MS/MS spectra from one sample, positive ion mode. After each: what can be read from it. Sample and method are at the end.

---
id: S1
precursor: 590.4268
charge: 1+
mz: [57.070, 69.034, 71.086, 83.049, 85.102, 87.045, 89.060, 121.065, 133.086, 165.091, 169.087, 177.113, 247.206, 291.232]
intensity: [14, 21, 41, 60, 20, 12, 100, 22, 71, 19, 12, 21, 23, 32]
assignment: ["C4H9+", null, "C5H11+", null, "C6H13+", "C4H7O2+", null, "C8H9O+", null, "C10H13O2+", null, null, "C17H27O+", "C19H31O2+"]
Result: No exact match. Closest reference: Nonoxynol-9, CCCCCCCCCc1ccc(OCCOCCOCCOCCOCCOCCOCCOCCOCCO)cc1 ([M+NH4]+ 634.4525), shifted by -44.0262 (-C2H4O). (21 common, 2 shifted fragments) So [M+NH4]+ of C31H56O9. The link is tentative. Observed at 4.8 min.

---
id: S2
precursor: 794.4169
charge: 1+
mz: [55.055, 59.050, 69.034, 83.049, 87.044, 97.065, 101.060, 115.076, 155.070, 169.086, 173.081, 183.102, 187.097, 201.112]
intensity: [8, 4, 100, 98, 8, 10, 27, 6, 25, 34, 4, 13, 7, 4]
assignment: ["C4H7+", "C3H7O+", "C4H5O+", "C5H7O+", "C4H7O2+", "C6H9O+", "C5H9O2+", "C6H11O2+", "C8H11O3+", "C9H13O3+", "C8H13O4+", "C10H15O3+", "C9H15O4+", "C10H17O4+"]
Result: Likely formula C37H60O17 ([M+NH4]+, ion C37H64NO17+). Observed at 4.7 min.

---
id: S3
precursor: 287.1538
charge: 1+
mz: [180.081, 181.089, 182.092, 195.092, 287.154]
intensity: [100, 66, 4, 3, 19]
assignment: ["C13H10N+", "C13H11N+•", null, null, "precursor"]
Result: Likely formula C20H18N2 ([M+H]+, ion C20H19N2+). Observed at 4.7 min.

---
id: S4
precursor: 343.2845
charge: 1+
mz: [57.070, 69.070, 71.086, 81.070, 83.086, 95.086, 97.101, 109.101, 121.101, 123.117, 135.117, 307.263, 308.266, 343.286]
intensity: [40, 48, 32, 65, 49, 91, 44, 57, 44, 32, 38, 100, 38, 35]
assignment: ["C4H9+", "C5H9+", "C5H11+", "C6H9+", "C6H11+", "C7H11+", "C7H13+", "C8H13+", "C9H13+", "C9H15+", "C10H15+", "C20H35O2+ (loss of 2 H2O)", null, "precursor"]
Result: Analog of 16-hydroxypalmitic acid (O=C(O)CCCCCCCCCCCCCCCO); mass difference +70.0419, +C4H6O. 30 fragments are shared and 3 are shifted. So [M+H]+ of C20H38O4. The link is tentative. Observed at 5.0 min.

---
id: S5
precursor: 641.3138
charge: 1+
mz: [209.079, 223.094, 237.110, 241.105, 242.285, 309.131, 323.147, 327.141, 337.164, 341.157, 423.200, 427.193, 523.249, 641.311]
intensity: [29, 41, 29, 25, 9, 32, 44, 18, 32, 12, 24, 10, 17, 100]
assignment: ["C9H14NaO4+", "C10H16NaO4+", "C11H18NaO4+", "C10H18NaO5+", null, "C14H22NaO6+", "C15H24NaO6+", "C14H24NaO7+", null, "C15H26NaO7+", null, "C19H32NaO9+", "C25H40NaO10+", "precursor"]
Result: Likely formula C30H50O13 ([M+Na]+, ion C30H50NaO13+). Observed at 4.6 min.

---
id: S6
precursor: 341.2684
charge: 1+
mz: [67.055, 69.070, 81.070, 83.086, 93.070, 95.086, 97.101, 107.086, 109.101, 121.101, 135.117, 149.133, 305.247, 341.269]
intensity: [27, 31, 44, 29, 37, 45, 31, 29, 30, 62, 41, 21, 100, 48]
assignment: ["C5H7+", "C5H9+", "C6H9+", "C6H11+", "C7H9+", "C7H11+", "C7H13+", "C8H11+", "C8H13+", "C9H13+", "C10H15+", "C11H17+", "C20H33O2+ (loss of 2 H2O)", "precursor"]
Result: Ion formula C20H37O4+; adduct and structure open. Observed at 4.8 min.

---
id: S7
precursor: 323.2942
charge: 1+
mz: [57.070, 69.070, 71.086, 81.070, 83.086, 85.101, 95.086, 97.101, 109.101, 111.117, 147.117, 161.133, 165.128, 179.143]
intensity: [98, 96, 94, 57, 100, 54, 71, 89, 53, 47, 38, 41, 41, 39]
assignment: ["C4H9+", "C5H9+", "C5H11+", "C6H9+", "C6H11+", "C6H13+", "C7H11+", "C7H13+", "C8H13+", "C8H15+", "C11H15+", "C12H17+", "C11H17O+", "C12H19O+"]
Result: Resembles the [M+H]+ spectrum of FA 18:2 (m/z 281.2475); the precursor differs by +C3H6. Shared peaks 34, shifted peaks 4. Ion C21H39O2+, neutral C21H38O2. Reads as C3H6 more (longer chain). The link is tentative. Observed at 5.0 min.

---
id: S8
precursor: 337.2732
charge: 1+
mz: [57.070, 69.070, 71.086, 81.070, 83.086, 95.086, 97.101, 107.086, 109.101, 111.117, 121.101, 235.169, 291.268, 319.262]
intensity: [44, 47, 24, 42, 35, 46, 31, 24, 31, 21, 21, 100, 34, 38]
assignment: ["C4H9+", "C5H9+", "C5H11+", "C6H9+", "C6H11+", "C7H11+", "C7H13+", "C8H11+", "C8H13+", "C8H15+", "C9H13+", "C15H23O2+", null, "C21H35O2+ (loss of H2O)"]
Result: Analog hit: FA 18:2 | [M+H]+ | delta +56.0262 | +C3H4O. (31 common, 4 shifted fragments) Likely C21H36O3, observed as [M+H]+. The formula is firmer than the structure. Observed at 4.8 min.

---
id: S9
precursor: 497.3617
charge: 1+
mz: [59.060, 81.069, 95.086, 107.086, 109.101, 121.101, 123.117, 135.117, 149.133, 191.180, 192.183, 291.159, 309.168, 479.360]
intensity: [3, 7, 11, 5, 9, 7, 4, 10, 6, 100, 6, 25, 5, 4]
assignment: [null, "C6H9+", "C7H11+", "C8H11+", "C8H13+", "C9H13+", null, "C10H15+", "C11H17+", "C14H23+", null, "C17H23O4+", null, null]
Result: Ion formula C32H49O4+; adduct and structure open. Observed at 5.0 min.

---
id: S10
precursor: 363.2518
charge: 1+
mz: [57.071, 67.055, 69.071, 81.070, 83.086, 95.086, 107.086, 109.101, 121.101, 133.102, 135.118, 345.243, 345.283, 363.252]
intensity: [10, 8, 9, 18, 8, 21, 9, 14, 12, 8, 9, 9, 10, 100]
assignment: ["C4H9+", "C5H7+", "C5H9+", "C6H9+", "C6H11+", "C7H11+", "C8H11+", "C8H13+", "C9H13+", "C10H13+", "C10H15+", "C22H33O3+ (loss of H2O)", null, "precursor"]
Result: Level 3: related to FA 20:4, with +C2H2O2 (+58.0055 Da). 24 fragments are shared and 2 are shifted. That gives C22H34O4 ([M+H]+). The scaffold is a hypothesis. Observed at 4.6 min.

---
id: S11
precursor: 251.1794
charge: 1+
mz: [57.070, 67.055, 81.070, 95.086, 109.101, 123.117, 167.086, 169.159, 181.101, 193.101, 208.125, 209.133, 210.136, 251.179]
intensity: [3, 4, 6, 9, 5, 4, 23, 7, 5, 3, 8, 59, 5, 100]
assignment: ["C4H9+", "C5H7+", "C6H9+", "C7H11+", "C8H13+", "C9H15+", "C13H11+ (loss of C6H12)", null, "C14H13+ (loss of C5H10)", "C15H13+ (loss of C4H10)", "C16H16+•", "C16H17+ (loss of C3H6)", null, "precursor"]
Result: Ion formula C19H23+; adduct and structure open. Observed at 4.7 min.

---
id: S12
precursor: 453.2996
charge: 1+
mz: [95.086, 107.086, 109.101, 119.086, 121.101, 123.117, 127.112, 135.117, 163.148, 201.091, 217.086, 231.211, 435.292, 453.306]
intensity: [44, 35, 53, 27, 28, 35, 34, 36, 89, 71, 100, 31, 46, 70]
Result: Not annotated. Observed at 4.6 min.

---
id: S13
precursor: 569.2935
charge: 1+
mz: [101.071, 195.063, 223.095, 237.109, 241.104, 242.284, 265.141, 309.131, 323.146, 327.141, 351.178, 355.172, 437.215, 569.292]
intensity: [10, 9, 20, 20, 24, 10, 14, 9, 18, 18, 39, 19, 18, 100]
assignment: [null, "C8H12NaO4+", "C10H16NaO4+", "C11H18NaO4+", "C10H18NaO5+", null, "C13H22NaO4+", "C14H22NaO6+", "C15H24NaO6+", "C14H24NaO7+", "C17H28NaO6+", "C16H28NaO7+", "C21H34NaO8+", "precursor"]
Result: Likely formula C27H46O11 ([M+Na]+, ion C27H46NaO11+). Another ion of the same compound would help confirm this. Observed at 4.6 min.

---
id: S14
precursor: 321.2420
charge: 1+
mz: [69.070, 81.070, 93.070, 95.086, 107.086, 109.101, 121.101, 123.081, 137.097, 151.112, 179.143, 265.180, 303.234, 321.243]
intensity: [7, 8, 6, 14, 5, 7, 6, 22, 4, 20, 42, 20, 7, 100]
assignment: ["C5H9+", "C6H9+", "C7H9+", "C7H11+", "C8H11+", "C8H13+", "C9H13+", "C8H11O+", "C9H13O+", "C10H15O+", "C12H19O+", "C16H25O3+ (loss of C4H8)", "C20H31O2+ (loss of H2O)", "precursor"]
Result: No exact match. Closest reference: FA 18:3;O ([M+H-H2O]+ 277.2162), shifted by +44.0262 (+C2H4O). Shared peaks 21, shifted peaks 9. That gives C20H33O3+. Treat the relationship as a lead only. Observed at 5.0 min.

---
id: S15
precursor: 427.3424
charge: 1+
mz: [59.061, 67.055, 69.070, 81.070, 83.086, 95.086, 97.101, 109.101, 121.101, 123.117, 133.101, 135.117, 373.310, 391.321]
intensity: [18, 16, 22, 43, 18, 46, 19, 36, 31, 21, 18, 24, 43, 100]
assignment: [null, "C5H7+", "C5H9+", "C6H9+", "C6H11+", "C7H11+", "C7H13+", "C8H13+", "C9H13+", "C9H15+", "C10H13+", "C10H15+", "C25H41O2+ (loss of 3 H2O)", "C25H43O3+ (loss of 2 H2O)"]
Result: Likely formula C25H46O5 ([M+H]+, ion C25H47O5+). Observed at 5.0 min.

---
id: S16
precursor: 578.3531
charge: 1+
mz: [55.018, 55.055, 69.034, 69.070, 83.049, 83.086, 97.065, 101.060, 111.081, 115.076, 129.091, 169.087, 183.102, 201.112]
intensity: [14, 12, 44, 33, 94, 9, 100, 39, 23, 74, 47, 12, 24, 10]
assignment: ["C3H3O+", "C4H7+", "C4H5O+", "C5H9+", "C5H7O+", "C6H11+", "C6H9O+", "C5H9O2+", "C7H11O+", "C6H11O2+", "C7H13O2+", "C9H13O3+", "C10H15O3+", "C10H17O4+"]
Result: Likely formula C28H48O11 ([M+NH4]+, ion C28H52NO11+). Observed at 4.8 min.

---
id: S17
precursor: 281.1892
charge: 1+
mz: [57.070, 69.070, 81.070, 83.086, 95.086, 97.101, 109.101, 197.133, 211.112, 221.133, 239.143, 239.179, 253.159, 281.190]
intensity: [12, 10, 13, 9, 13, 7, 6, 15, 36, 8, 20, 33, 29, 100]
assignment: ["C4H9+", "C5H9+", "C6H9+", "C6H11+", "C7H11+", "C7H13+", "C8H13+", "C15H17+ (loss of C5H8O)", "C15H15O+ (loss of C5H10)", "C17H17+ (loss of C3H8O)", "C17H19O+ (loss of C3H6)", "C18H23+ (loss of C2H2O)", "C18H21O+ (loss of C2H4)", "precursor"]
Result: Ion formula C20H25O+; adduct and structure open. Observed at 4.9 min.

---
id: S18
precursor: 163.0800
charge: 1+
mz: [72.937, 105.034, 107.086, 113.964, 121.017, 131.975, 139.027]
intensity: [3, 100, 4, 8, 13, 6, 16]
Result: Unassigned. Observed at 4.6 min.

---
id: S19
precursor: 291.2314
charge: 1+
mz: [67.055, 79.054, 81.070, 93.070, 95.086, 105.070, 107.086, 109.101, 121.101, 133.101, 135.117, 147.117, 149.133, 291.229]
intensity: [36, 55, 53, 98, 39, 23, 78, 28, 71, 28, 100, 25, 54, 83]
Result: Not annotated. Observed at 4.8 min.

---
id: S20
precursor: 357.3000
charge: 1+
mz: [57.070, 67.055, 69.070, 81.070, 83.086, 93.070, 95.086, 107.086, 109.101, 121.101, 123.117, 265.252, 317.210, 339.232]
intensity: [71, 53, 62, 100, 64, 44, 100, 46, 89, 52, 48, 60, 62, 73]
assignment: ["C4H9+", "C5H7+", "C5H9+", "C6H9+", "C6H11+", "C7H9+", "C7H11+", "C8H11+", "C8H13+", "C9H13+", "C9H15+", "C18H33O+ (loss of C3H8O3)", null, null]
Result: Lipid MG 18:1 (C21H40O4, [M+H]+); chains and positions are not fixed. Observed at 4.6 min.

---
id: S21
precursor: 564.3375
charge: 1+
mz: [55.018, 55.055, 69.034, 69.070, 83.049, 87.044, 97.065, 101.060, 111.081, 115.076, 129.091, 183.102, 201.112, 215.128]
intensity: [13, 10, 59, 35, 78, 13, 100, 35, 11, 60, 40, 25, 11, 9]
assignment: ["C3H3O+", "C4H7+", "C4H5O+", "C5H9+", "C5H7O+", "C4H7O2+", "C6H9O+", "C5H9O2+", "C7H11O+", "C6H11O2+", "C7H13O2+", "C10H15O3+", "C10H17O4+", "C11H19O4+"]
Result: Likely formula C27H46O11 ([M+NH4]+, ion C27H50NO11+). Observed at 4.6 min.

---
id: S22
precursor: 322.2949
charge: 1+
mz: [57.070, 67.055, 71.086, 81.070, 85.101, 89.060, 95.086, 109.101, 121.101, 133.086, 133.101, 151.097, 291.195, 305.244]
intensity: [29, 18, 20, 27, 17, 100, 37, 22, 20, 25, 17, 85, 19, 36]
assignment: ["C4H9+", "C5H7+", "C5H11+", "C6H9+", "C6H13+", null, "C7H11+", "C8H13+", "C9H13+", null, "C10H13+", "C6H15O4+", null, null]
Result: Likely formula C17H36O4 ([M+NH4]+, ion C17H40NO4+). Observed at 4.7 min.
Structure candidates for C17H36O4 [M+NH4]+, most likely first: 0.47 2-[2-(2-undecoxyethoxy)ethoxy]ethanol, CCCCCCCCCCCOCCOCCOCCO | 0.53 none of these

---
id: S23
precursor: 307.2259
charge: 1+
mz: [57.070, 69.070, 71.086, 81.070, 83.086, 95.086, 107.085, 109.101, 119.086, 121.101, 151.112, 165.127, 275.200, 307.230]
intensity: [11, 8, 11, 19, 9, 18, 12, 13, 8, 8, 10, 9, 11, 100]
assignment: ["C4H9+", "C5H9+", "C5H11+", "C6H9+", "C6H11+", "C7H11+", "C8H11+", "C8H13+", "C9H11+", "C9H13+", "C10H15O+", "C11H17O+", null, "precursor"]
Result: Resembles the [M+H-2H2O]+ spectrum of 8-hydroxy-8-(3-octyloxiran-2-yl)octanoic acid (CCCCCCCCC1OC1C(O)CCCCCCC(=O)O, m/z 279.2319); the precursor differs by +CO. (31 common, 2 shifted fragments) That gives C19H31O3+. Treat the relationship as a lead only. Observed at 4.8 min.

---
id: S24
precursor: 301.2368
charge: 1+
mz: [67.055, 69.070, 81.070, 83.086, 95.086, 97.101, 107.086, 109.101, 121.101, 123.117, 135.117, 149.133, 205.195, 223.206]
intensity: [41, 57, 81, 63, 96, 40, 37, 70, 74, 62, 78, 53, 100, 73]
assignment: ["C5H7+", "C5H9+", "C6H9+", "C6H11+", "C7H11+", "C7H13+", "C8H11+", "C8H13+", "C9H13+", "C9H15+", "C10H15+", "C11H17+", "C15H25+ (loss of C2H8O4)", "C15H27O+ (loss of C2H6O3)"]
Result: Likely formula C17H32O4 ([M+H]+, ion C17H33O4+). Observed at 4.8 min.

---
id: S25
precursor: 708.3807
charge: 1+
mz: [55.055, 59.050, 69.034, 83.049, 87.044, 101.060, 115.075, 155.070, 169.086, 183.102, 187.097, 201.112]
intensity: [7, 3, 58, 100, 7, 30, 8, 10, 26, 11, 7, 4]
assignment: ["C4H7+", null, "C4H5O+", "C5H7O+", "C4H7O2+", "C5H9O2+", "C6H11O2+", "C8H11O3+", "C9H13O3+", "C10H15O3+", "C9H15O4+", "C10H17O4+"]
Result: Likely formula C33H54O15 ([M+NH4]+, ion C33H58NO15+). Likely class: Carboxylic acids and derivatives. Observed at 4.5 min.

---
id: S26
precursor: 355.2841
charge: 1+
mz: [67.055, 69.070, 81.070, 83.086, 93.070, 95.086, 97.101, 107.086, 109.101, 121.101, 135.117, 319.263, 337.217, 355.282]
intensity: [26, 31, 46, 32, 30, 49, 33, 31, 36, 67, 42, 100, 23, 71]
assignment: ["C5H7+", "C5H9+", "C6H9+", "C6H11+", "C7H9+", "C7H11+", "C7H13+", "C8H11+", "C8H13+", "C9H13+", "C10H15+", "C21H35O2+ (loss of 2 H2O)", null, "precursor"]
Result: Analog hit: FA 18:2;O | [M+H]+ | delta +58.0419 | +C3H6O. (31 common, 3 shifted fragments) Formula C21H38O4, [M+H]+. The formula is firmer than the structure. Observed at 5.0 min.

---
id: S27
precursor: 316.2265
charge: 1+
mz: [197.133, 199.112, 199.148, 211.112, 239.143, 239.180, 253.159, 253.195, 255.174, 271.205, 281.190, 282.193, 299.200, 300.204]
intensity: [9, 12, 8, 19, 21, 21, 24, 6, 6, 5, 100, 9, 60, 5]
assignment: ["C15H17+", "C14H15O+", "C15H19+", null, "C17H19O+ (loss of C3H11NO)", "C18H23+ (loss of C2H7NO2)", "C18H21O+ (loss of C2H9NO)", "C19H25+ (loss of CH5NO2)", "C18H23O+ (loss of C2H7NO)", "C19H27O+ (loss of CH3NO)", "C20H25O+ (loss of H2O + NH3)", null, "C20H27O2+ (loss of NH3)", null]
Result: Ion formula C20H30NO2+; adduct and structure open. Observed at 4.9 min.

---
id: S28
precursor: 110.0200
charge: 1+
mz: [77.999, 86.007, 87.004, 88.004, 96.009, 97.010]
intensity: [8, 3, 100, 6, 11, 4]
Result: No confident match or formula. Observed at 4.7 min.

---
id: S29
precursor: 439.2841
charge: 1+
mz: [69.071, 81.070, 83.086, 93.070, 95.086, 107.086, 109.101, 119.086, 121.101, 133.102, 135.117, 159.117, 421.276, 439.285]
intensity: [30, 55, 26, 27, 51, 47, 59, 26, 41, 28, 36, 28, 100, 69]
assignment: ["C5H9+", "C6H9+", "C6H11+", "C7H9+", "C7H11+", "C8H11+", "C8H13+", "C9H11+", "C9H13+", "C10H13+", "C10H15+", "C12H15+", "C28H37O3+ (loss of H2O)", "precursor"]
Result: Ion formula C28H39O4+; adduct and structure open. Observed at 4.5 min.

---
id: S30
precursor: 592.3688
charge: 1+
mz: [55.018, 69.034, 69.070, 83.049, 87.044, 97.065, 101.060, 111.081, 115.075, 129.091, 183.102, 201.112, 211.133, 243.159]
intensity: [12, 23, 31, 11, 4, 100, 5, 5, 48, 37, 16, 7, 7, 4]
assignment: ["C3H3O+", "C4H5O+", "C5H9+", "C5H7O+", null, "C6H9O+", "C5H9O2+", "C7H11O+", "C6H11O2+", "C7H13O2+", "C10H15O3+", "C10H17O4+", "C12H19O3+", null]
Result: Likely formula C29H50O11 ([M+NH4]+, ion C29H54NO11+). Likely class: Carboxylic acids and derivatives. Observed at 5.0 min.

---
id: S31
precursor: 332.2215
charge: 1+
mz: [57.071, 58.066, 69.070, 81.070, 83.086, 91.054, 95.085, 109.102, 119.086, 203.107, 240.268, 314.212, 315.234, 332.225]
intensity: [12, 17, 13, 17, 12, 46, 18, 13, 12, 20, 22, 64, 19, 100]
assignment: ["C4H9+", null, "C5H9+", "C6H9+", "C6H11+", "C7H7+", "C7H11+", "C8H13+", "C9H11+", "C13H15O2+", null, "C20H28NO2+ (loss of H2O)", null, "precursor"]
Result: Ion formula C20H30NO3+; adduct and structure open. Observed at 4.5 min.

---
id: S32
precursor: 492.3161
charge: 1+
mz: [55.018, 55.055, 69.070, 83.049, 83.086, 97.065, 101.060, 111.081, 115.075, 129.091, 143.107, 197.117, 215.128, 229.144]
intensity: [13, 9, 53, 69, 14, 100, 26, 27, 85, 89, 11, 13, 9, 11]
assignment: ["C3H3O+", "C4H7+", "C5H9+", "C5H7O+", "C6H11+", "C6H9O+", "C5H9O2+", "C7H11O+", "C6H11O2+", "C7H13O2+", "C8H15O2+", "C11H17O3+", "C11H19O4+", "C12H21O4+"]
Result: Likely formula C24H42O9 ([M+NH4]+, ion C24H46NO9+). Observed at 4.7 min.

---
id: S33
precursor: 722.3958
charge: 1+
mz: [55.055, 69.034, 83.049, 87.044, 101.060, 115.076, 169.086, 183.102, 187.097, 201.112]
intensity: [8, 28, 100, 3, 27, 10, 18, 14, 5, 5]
assignment: ["C4H7+", "C4H5O+", "C5H7O+", null, "C5H9O2+", "C6H11O2+", "C9H13O3+", "C10H15O3+", "C9H15O4+", "C10H17O4+"]
Result: Likely formula C34H56O15 ([M+NH4]+, ion C34H60NO15+). Observed at 4.7 min.

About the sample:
Source given for the study: environmental samples
Acquired on: Q Exactive
Preparation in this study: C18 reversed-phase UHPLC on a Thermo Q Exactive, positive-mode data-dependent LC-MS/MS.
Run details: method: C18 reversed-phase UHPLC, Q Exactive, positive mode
Data set: EMP 500 Metabolomics
